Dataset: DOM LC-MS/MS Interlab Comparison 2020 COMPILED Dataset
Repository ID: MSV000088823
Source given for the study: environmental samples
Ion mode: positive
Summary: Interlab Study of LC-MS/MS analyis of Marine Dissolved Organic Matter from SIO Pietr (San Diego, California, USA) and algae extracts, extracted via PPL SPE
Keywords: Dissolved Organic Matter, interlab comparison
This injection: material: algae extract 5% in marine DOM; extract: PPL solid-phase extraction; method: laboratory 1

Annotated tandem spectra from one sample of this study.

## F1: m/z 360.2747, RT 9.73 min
{"ms2": [[81.070, 45, "C6H9+"], [83.086, 15, "C6H11+"], [91.054, 14, "C7H7+"], [93.070, 13, "C7H9+"], [95.086, 55, "C7H11+"], [97.101, 12, "C7H13+"], [107.086, 17, "C8H11+"], [109.101, 35, "C8H13+"], [111.044, 14, "C6H7O2+"], [111.081, 13, "C7H11O+"], [119.086, 15, "C9H11+"], [121.101, 28, "C9H13+"], [123.117, 23, "C9H15+"], [133.101, 15, "C10H13+"], [135.117, 24, "C10H15+"], [147.117, 21, "C11H15+"], [149.133, 13, "C11H17+"], [151.112, 14, "C10H15O+"], [163.148, 13, "C12H19+"], [165.128, 15, "C11H17O+"], [229.195, 29, "C17H25+"], [247.206, 41, "C17H27O+"], [265.217, 72, "C17H29O2+ loss of C2H9NO3"], [275.201, 56, "C18H27O2+ loss of CH11NO3"], [279.232, 57, "C18H31O2+ loss of CH7NO3"], [293.211, 100, "C18H29O3+ loss of CH9NO2"], [311.222, 77, "C18H31O4+ loss of CH7NO"], [325.239, 25]]}
Assignment: Likely formula C19H34O5 ([M+NH4]+, ion C19H38NO5+).

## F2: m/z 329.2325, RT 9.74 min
{"ms2": [[81.070, 41, "C6H9+"], [83.049, 10], [83.086, 10, "C6H11+"], [93.070, 15, "C7H9+"], [95.086, 75, "C7H11+"], [97.065, 8, "C6H9O+"], [107.086, 18, "C8H11+"], [109.101, 35, "C8H13+"], [111.044, 32], [119.086, 13, "C9H11+"], [121.101, 28, "C9H13+"], [123.081, 9, "C8H11O+"], [123.117, 14, "C9H15+"], [133.101, 16, "C10H13+"], [135.117, 21, "C10H15+"], [137.096, 10, "C9H13O+"], [145.101, 11, "C11H13+"], [147.117, 10, "C11H15+"], [149.133, 13, "C11H17+"], [161.132, 9, "C12H17+"], [223.206, 29], [251.201, 30, "C16H27O2+ loss of C2H6O3"], [261.186, 15, "C17H25O2+ loss of CH8O3"], [261.222, 14], [269.154, 9], [279.196, 66, "C17H27O3+ loss of CH6O2"], [279.232, 40], [297.207, 100, "C17H29O4+ loss of CH4O"]]}
Assignment: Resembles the [M+H]+ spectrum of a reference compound (O=C(O)CCCCCCCCCCC(=O)CCCCC(=O)O, m/z 315.2166); the precursor differs by +CH2. So [M+H]+ of C18H32O5. The scaffold is a hypothesis.

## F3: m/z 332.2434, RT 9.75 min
{"ms2": [[81.070, 9, "C6H9+"], [93.070, 6, "C7H9+"], [95.086, 11, "C7H11+"], [107.086, 7, "C8H11+"], [109.101, 9, "C8H13+"], [111.044, 8, "C6H7O2+"], [113.060, 9, "C6H9O2+"], [115.039, 8, "C5H7O3+"], [121.101, 7, "C9H13+"], [131.086, 5, "C10H11+"], [135.117, 8, "C10H15+"], [149.096, 5, "C10H13O+"], [149.133, 8, "C11H17+"], [153.091, 5, "C9H13O2+"], [163.148, 5, "C12H19+"], [173.133, 14, "C13H17+"], [181.159, 17, "C12H21O+"], [187.148, 11, "C14H19+"], [195.175, 5, "C13H23O+"], [197.133, 6], [205.159, 11, "C14H21O+"], [209.154, 22], [215.143, 15, "C15H19O+"], [223.169, 23, "C14H23O2+"], [233.154, 28, "C15H21O2+ loss of C2H13NO3"], [251.164, 51, "C15H23O3+ loss of C2H11NO2"], [269.175, 100, "C15H25O4+ loss of C2H9NO"], [283.191, 38, "C16H27O4+ loss of CH7NO"]]}
Assignment: Likely formula C17H30O5 ([M+NH4]+, ion C17H34NO5+).

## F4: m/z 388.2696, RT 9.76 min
{"ms2": [[81.070, 33, "C6H9+"], [93.070, 22, "C7H9+"], [95.086, 45, "C7H11+"], [107.086, 24, "C8H11+"], [109.101, 32, "C8H13+"], [119.086, 64, "C9H11+"], [121.101, 26, "C9H13+"], [123.081, 21, "C8H11O+"], [125.096, 20, "C8H13O+"], [133.101, 23, "C10H13+"], [135.117, 20, "C10H15+"], [137.096, 87, "C9H13O+"], [139.112, 21, "C9H15O+"], [141.091, 21, "C8H13O2+"], [147.117, 20, "C11H15+"], [155.107, 27, "C9H15O2+"], [165.091, 20, "C10H13O2+"], [169.086, 21, "C9H13O3+"], [170.118, 21, "C9H16NO2+"], [201.112, 73, "C10H17O4+"], [247.169, 19], [261.186, 33, "C17H25O2+"], [279.196, 79, "C17H27O3+"], [289.179, 63, "C18H25O3+ loss of C2H13NO3"], [303.232, 21], [307.191, 43, "C18H27O4+ loss of C2H11NO2"], [321.207, 100, "C19H29O4+ loss of CH9NO2"], [357.228, 55, "C19H33O6+ loss of CH5N"]]}
Assignment: Ion formula C20H38NO6+; adduct and structure open.

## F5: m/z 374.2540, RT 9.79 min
{"ms2": [[81.070, 54, "C6H9+"], [83.086, 20, "C6H11+"], [95.086, 67, "C7H11+"], [97.101, 21, "C7H13+"], [107.086, 21, "C8H11+"], [109.101, 71, "C8H13+"], [119.086, 20, "C9H11+"], [121.101, 29, "C9H13+"], [123.117, 36, "C9H15+"], [135.117, 22, "C10H15+"], [215.144, 32], [233.154, 32], [243.138, 27, "C16H19O2+"], [243.211, 32, "C18H27+"], [247.170, 21, "C16H23O2+"], [261.149, 43, "C16H21O3+"], [261.221, 36, "C18H29O+"], [265.180, 27, "C16H25O3+"], [275.165, 38, "C17H23O3+ loss of C2H13NO3"], [279.232, 75, "C18H31O2+ loss of CH5NO4"], [289.216, 46], [293.175, 100, "C17H25O4+ loss of C2H11NO2"], [293.247, 66], [307.191, 33, "C18H27O4+ loss of CH9NO2"], [307.227, 44], [311.259, 24], [339.254, 42], [343.213, 21, "C18H31O6+ loss of CH5N"]]}
Assignment: Likely formula C19H32O6 ([M+NH4]+, ion C19H36NO6+).

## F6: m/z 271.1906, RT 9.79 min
{"ms2": [[81.070, 21, "C6H9+"], [83.086, 15, "C6H11+"], [91.054, 11, "C7H7+"], [93.070, 23, "C7H9+"], [95.086, 27, "C7H11+"], [97.102, 18, "C7H13+"], [107.086, 19, "C8H11+"], [109.101, 23, "C8H13+"], [119.086, 25, "C9H11+"], [121.101, 22, "C9H13+"], [123.080, 10, "C8H11O+"], [133.101, 42, "C10H13+"], [135.117, 14, "C10H15+"], [137.096, 17, "C9H13O+"], [147.117, 14, "C11H15+"], [151.112, 11, "C10H15O+"], [161.133, 12, "C12H17+"], [175.148, 12, "C13H19+ loss of C2H8O4"], [189.164, 52, "C14H21+ loss of CH6O4"], [199.148, 12, "C15H19+ loss of H8O4"], [207.175, 24, "C14H23O+ loss of CH2O2 + H2O"], [211.149, 10], [217.159, 16, "C15H21O+ loss of 3 H2O"], [221.154, 10, "C14H21O2+ loss of CH6O2"], [235.169, 60, "C15H23O2+ loss of 2 H2O"], [253.158, 11], [253.180, 23, "C15H25O3+ loss of H2O"], [271.191, 100, "C15H27O4+ (precursor)"]]}
Assignment: Ion formula C15H27O4+; adduct and structure open. Likely class: Fatty Acyls.

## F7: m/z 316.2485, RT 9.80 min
{"ms2": [[83.086, 7, "C6H11+"], [90.055, 8], [95.086, 14, "C7H11+"], [97.101, 14, "C7H13+"], [107.086, 8, "C8H11+"], [109.101, 16, "C8H13+"], [111.117, 18, "C8H15+"], [133.101, 11, "C10H13+"], [135.117, 9, "C10H15+"], [137.096, 13, "C9H13O+"], [143.107, 7, "C8H15O2+"], [147.117, 10, "C11H15+"], [151.112, 17, "C10H15O+"], [155.107, 18, "C9H15O2+"], [163.148, 8, "C12H19+"], [165.128, 7, "C11H17O+"], [169.105, 12], [169.123, 10, "C10H17O2+"], [175.148, 7], [203.180, 44, "C15H23+"], [221.190, 100, "C15H25O+ loss of C2H9NO3"], [231.174, 12, "C16H23O+ loss of CH11NO3"], [239.201, 26, "C15H27O2+ loss of C2H7NO2"], [249.185, 82, "C16H25O2+ loss of CH9NO2"], [267.196, 64, "C16H27O3+ loss of CH7NO"], [281.212, 18, "C17H29O3+ loss of H2O + NH3"], [285.206, 87, "C16H29O4+ loss of CH5N"], [299.222, 18, "C17H31O4+ loss of NH3"]]}
Assignment: Ion formula C17H34NO4+; adduct and structure open.

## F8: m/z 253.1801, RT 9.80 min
{"ms2": [[79.054, 16, "C6H7+"], [81.070, 26, "C6H9+"], [83.086, 9, "C6H11+"], [91.054, 13, "C7H7+"], [93.070, 27, "C7H9+"], [95.086, 30, "C7H11+"], [97.065, 10, "C6H9O+"], [105.070, 11, "C8H9+"], [107.086, 16, "C8H11+"], [109.065, 11, "C7H9O+"], [109.101, 16, "C8H13+"], [111.081, 9, "C7H11O+"], [119.086, 30, "C9H11+"], [121.101, 16, "C9H13+"], [123.081, 19, "C8H11O+"], [133.101, 36, "C10H13+"], [137.096, 9, "C9H13O+"], [147.117, 18, "C11H15+"], [151.112, 68, "C10H15O+"], [165.127, 10, "C11H17O+ loss of C4H8O2"], [175.148, 100, "C13H19+ loss of C2H6O3"], [185.133, 9], [189.164, 22, "C14H21+ loss of CH2O2 + H2O"], [203.143, 24, "C14H19O+ loss of CH6O2"], [207.175, 8], [221.154, 25, "C14H21O2+ loss of CH4O"], [235.169, 10, "C15H23O2+ loss of H2O"], [253.181, 11, "C15H25O3+ (precursor)"]]}
Assignment: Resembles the [M+H]+ spectrum of Methyl jasmonate (CCC=CCC1C(=O)CCC1CC(=O)OC, m/z 225.1485); the precursor differs by +C2H4. That gives C15H24O3 ([M+H]+). Treat the relationship as a lead only. Co-elutes with F6, which gives this ion as a fragment: possibly formed in the source.

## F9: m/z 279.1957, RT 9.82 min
{"ms2": [[81.070, 9, "C6H9+"], [95.086, 17, "C7H11+"], [105.070, 7, "C8H9+"], [107.086, 11, "C8H11+"], [109.101, 10, "C8H13+"], [119.086, 10, "C9H11+"], [121.101, 12, "C9H13+"], [123.081, 6, "C8H11O+"], [131.086, 6, "C10H11+"], [135.117, 8, "C10H15+"], [137.096, 7, "C9H13O+"], [145.101, 12, "C11H13+"], [149.024, 6], [159.117, 14, "C12H15+"], [163.112, 7, "C11H15O+"], [167.086, 7], [187.148, 7, "C14H19+ loss of C3H8O3"], [201.164, 16, "C15H21+ loss of C2H6O3"], [205.123, 7, "C13H17O2+ loss of C4H10O"], [205.159, 8, "C14H21O+ loss of C3H6O2"], [219.142, 8], [219.175, 65, "C15H23O+ loss of C2H4O2"], [223.076, 10], [229.159, 12, "C16H21O+ loss of CH6O2"], [247.133, 9], [247.170, 100, "C16H23O2+ loss of CH4O"], [261.186, 6, "C17H25O2+ loss of H2O"], [279.196, 32, "C17H27O3+ (precursor)"]]}
Assignment: Ion formula C17H27O3+; adduct and structure open.

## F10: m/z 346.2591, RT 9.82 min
{"ms2": [[81.070, 33, "C6H9+"], [95.086, 30, "C7H11+"], [97.101, 8, "C7H13+"], [107.086, 8, "C8H11+"], [109.101, 29, "C8H13+"], [119.086, 9, "C9H11+"], [121.101, 20, "C9H13+"], [123.117, 12, "C9H15+"], [125.096, 9, "C8H13O+"], [133.101, 8, "C10H13+"], [135.117, 25, "C10H15+"], [137.096, 12, "C9H13O+"], [139.075, 37, "C8H11O2+"], [145.101, 10, "C11H13+"], [153.091, 21, "C9H13O2+"], [155.107, 7, "C9H15O2+"], [173.132, 7, "C13H17+"], [201.164, 74, "C15H21+"], [203.180, 13, "C15H23+"], [219.175, 73, "C15H23O+"], [221.190, 13, "C15H25O+"], [237.185, 10, "C15H25O2+"], [247.170, 17, "C16H23O2+ loss of C2H13NO3"], [251.201, 100, "C16H27O2+ loss of C2H9NO3"], [253.216, 9, "C16H29O2+ loss of C2H7NO3"], [265.180, 35, "C16H25O3+ loss of C2H11NO2"], [283.191, 10, "C16H27O4+ loss of C2H9NO"], [297.206, 27, "C17H29O4+ loss of CH7NO"]]}
Assignment: Ion formula C18H36NO5+; adduct and structure open.

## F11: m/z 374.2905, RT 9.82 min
{"ms2": [[81.070, 40, "C6H9+"], [83.086, 9, "C6H11+"], [93.070, 9, "C7H9+"], [95.086, 33, "C7H11+"], [107.086, 13, "C8H11+"], [109.101, 25, "C8H13+"], [121.101, 19, "C9H13+"], [123.117, 17, "C9H15+"], [131.086, 8, "C10H11+"], [133.101, 11, "C10H13+"], [135.117, 14, "C10H15+"], [137.133, 9, "C10H17+"], [147.117, 15, "C11H15+"], [149.133, 9, "C11H17+"], [161.133, 11, "C12H17+"], [165.128, 10, "C11H17O+"], [179.143, 9, "C12H19O+"], [243.212, 16, "C18H27+"], [261.222, 29, "C18H29O+"], [271.206, 16, "C19H27O+"], [279.232, 26, "C18H31O2+ loss of C2H9NO3"], [289.216, 58, "C19H29O2+ loss of CH11NO3"], [293.177, 10], [293.248, 40, "C19H33O2+ loss of CH7NO3"], [307.227, 100, "C19H31O3+ loss of CH9NO2"], [325.236, 12], [339.254, 41, "C20H35O4+ loss of H2O + NH3"], [357.265, 10, "C20H37O5+ loss of NH3"]]}
Assignment: Ion formula C20H40NO5+; adduct and structure open.

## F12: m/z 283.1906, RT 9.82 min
{"ms2": [[81.070, 16, "C6H9+"], [83.086, 10, "C6H11+"], [93.070, 14, "C7H9+"], [95.086, 37, "C7H11+"], [107.086, 20, "C8H11+"], [109.101, 40, "C8H13+"], [121.101, 20, "C9H13+"], [123.117, 25, "C9H15+"], [135.080, 10, "C9H11O+"], [135.117, 12, "C10H15+"], [139.076, 8, "C8H11O2+"], [151.149, 8, "C11H19+"], [153.091, 14, "C9H13O2+"], [163.148, 25, "C12H19+"], [165.164, 13, "C12H21+"], [171.066, 10, "C8H11O4+"], [173.133, 10, "C13H17+"], [181.159, 9, "C12H21O+"], [191.143, 11, "C13H19O+ loss of C3H8O3"], [195.102, 91, "C11H15O3+ loss of C5H12O"], [205.159, 18, "C14H21O+ loss of C2H6O3"], [209.154, 43, "C13H21O2+ loss of C3H6O2"], [223.170, 10, "C14H23O2+ loss of C2H4O2"], [233.154, 20, "C15H21O2+ loss of CH6O2"], [251.164, 100, "C15H23O3+ loss of CH4O"], [265.185, 8], [265.216, 8], [283.192, 62, "C16H27O4+ (precursor)"]]}
Assignment: Ion formula C16H27O4+; adduct and structure open.
